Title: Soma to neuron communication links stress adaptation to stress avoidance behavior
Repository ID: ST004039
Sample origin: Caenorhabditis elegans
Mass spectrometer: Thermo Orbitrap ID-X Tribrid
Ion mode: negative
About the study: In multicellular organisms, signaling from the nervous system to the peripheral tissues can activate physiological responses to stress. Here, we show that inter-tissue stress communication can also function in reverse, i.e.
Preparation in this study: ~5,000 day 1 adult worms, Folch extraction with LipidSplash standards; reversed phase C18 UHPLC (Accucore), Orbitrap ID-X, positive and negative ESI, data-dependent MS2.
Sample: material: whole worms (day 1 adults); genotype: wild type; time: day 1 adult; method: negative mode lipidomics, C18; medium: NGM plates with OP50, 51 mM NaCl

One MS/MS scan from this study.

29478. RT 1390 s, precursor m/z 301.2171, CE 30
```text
59.0139 (int. 18) <C2H3O2->
112.9858 (int. 9)
121.0295 (int. 100) <C7H5O2- loss of C13H24>
121.9338 (int. 9)
301.2164 (int. 22) <C20H29O2- (precursor)>
```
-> Ion formula C20H29O2-; adduct and structure open.
